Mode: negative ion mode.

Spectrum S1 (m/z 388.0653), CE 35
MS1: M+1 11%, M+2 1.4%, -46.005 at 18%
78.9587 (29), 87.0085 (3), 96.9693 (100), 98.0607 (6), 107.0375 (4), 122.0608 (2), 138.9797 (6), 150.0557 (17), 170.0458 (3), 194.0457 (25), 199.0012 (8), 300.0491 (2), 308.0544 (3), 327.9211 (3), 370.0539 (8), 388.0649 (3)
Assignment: Ion formula C11H19NO12P-; adduct and structure open. Likely class: Organooxygen compounds. RT = 6.9 min.
Assigned peaks: 388.0649 precursor; 370.0539 C11H17NO11P- (H2O lost); 199.0012 C4H8O7P- (C7H11NO5 lost); 194.0457 C9H8NO4- (C2H11O8P lost); 150.0557 C8H8NO2-; 138.9797 C2H4O5P-; 98.0607 C5H8NO-; 96.9693 H2O4P-; 78.9587 O3P-

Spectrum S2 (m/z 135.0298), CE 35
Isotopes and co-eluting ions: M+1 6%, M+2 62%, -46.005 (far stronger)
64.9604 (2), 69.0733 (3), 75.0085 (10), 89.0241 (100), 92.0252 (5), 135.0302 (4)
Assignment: Ion formula C4H7O5-; adduct and structure open. RT = 6.9 min.
Assigned peaks: 135.0302 precursor; 89.0241 C3H5O3- (CH2O2 lost); 75.0085 C2H3O3- (C2H4O2 lost)

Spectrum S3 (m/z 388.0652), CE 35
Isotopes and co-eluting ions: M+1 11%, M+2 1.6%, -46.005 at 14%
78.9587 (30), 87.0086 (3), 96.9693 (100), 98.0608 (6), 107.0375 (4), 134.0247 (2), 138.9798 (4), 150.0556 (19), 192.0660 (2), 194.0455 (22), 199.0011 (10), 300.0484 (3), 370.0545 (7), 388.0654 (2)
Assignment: Ion formula C11H19NO12P-; adduct and structure open. Likely class: Organooxygen compounds. RT = 7.0 min.
Assigned peaks: 388.0654 precursor; 370.0545 C11H17NO11P- (H2O lost); 199.0011 C4H8O7P- (C7H11NO5 lost); 194.0455 C9H8NO4- (C2H11O8P lost); 150.0556 C8H8NO2-; 138.9798 C2H4O5P-; 98.0608 C5H8NO-; 96.9693 H2O4P-; 78.9587 O3P-

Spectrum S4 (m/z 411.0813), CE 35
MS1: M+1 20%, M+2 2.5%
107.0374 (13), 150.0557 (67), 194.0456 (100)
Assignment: Ion formula C18H16N2NaO8-; adduct and structure open. This ion alone may not settle the call. RT = 6.9 min.
Assigned peaks: 194.0456 C9H8NO4-; 150.0557 C8H8NO2-; 107.0374 C6H5NO-•

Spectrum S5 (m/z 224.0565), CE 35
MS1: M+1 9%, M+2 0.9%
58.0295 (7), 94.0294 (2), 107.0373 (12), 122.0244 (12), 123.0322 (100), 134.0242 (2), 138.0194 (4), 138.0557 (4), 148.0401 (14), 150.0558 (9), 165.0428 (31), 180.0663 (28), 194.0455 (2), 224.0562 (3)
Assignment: C10H10NO5-; most likely C10H11NO5 as [M-H]-. No structure assigned. Likely class: Benzene and substituted derivatives. RT = 7.0 min.
Assigned peaks: 224.0562 precursor; 180.0663 C9H10NO3- (CO2 lost); 165.0428 C8H7NO3-•; 150.0558 C8H8NO2- (C2H2O3 lost); 148.0401 C8H6NO2- (C2H4O3 lost); 138.0194 C6H4NO3- (C4H6O2 lost); 123.0322 C6H5NO2-•; 122.0244 C6H4NO2- (C4H6O3 lost); 107.0373 C6H5NO-•; 58.0295 C2H4NO- (C8H6O4 lost)
Chance of each structure for C10H11NO5 [M-H]-: 0.14 3-acetamido-4-hydroxy-5-methoxybenzoic acid, COc1cc(C(=O)O)cc(NC(C)=O)c1O; 0.07 COc1c(O)cc(C(=O)O)cc1NC(C)=O (in silico); 0.03 COc1cc(O)c(C(=O)O)cc1NC(C)=O (in silico); 0.76 none of these

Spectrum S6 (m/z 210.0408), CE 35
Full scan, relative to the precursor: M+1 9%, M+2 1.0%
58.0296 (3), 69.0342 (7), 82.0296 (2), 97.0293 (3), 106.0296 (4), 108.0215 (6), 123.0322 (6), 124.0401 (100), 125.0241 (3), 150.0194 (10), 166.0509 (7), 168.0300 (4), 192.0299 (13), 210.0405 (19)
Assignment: C9H8NO5-; most likely C9H9NO5 as [M-H]-. No structure assigned. Likely class: Benzene and substituted derivatives. RT = 7.0 min.
Assigned peaks: 210.0405 precursor; 192.0299 C9H6NO4- (H2O lost); 168.0300 C7H6NO4- (C2H2O lost); 166.0509 C8H8NO3- (CO2 lost); 150.0194 C7H4NO3- (C2H4O2 lost); 124.0401 C6H6NO2- (C3H2O3 lost); 106.0296 C6H4NO- (C3H4O4 lost); 69.0342 C4H5O- (C5H3NO4 lost)
Chance of each structure for C9H9NO5 [M-H]-: 0.08 CC(=O)Nc1cc(O)c(C(=O)O)cc1O (in silico); 0.06 2-acetamido-3,6-dihydroxybenzoic acid, CC(=O)Nc1c(O)ccc(O)c1C(=O)O; 0.03 3-acetamido-2,6-dihydroxybenzoic acid, CC(=O)Nc1ccc(O)c(C(=O)O)c1O; 0.03 CC(=O)Nc1cc(C(=O)O)c(O)cc1O (in silico); 0.80 none of these

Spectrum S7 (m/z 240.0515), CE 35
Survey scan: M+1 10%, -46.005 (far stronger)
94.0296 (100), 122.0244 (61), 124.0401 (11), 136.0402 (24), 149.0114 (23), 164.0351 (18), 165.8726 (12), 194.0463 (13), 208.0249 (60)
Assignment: Ion formula C10H10NO6-; adduct and structure open. RT = 7.0 min.
Assigned peaks: 208.0249 C9H6NO5- (CH4O lost); 194.0463 C9H8NO4- (CH2O2 lost); 164.0351 C8H6NO3- (C2H4O3 lost); 136.0402 C7H6NO2- (C3H4O4 lost); 124.0401 C6H6NO2- (C4H4O4 lost); 122.0244 C6H4NO2- (C4H6O4 lost); 94.0296 C5H4NO- (C5H6O5 lost)

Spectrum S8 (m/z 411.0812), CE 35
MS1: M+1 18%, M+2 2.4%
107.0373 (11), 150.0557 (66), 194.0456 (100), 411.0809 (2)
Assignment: Ion formula C18H16N2NaO8-; adduct and structure open. This ion alone may not settle the call. RT = 7.0 min.
Assigned peaks: 411.0809 precursor; 194.0456 C9H8NO4-; 150.0557 C8H8NO2-; 107.0373 C6H5NO-•

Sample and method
Sample origin: Homo sapiens
Acquired on: Thermo Fusion Tribrid Orbitrap
Preparation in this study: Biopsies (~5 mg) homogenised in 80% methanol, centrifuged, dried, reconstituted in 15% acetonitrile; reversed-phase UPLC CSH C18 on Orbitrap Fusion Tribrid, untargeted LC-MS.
Clinical group: ulcerative colitis
Treatment: before FMT-AID
Material: colon biopsy
Run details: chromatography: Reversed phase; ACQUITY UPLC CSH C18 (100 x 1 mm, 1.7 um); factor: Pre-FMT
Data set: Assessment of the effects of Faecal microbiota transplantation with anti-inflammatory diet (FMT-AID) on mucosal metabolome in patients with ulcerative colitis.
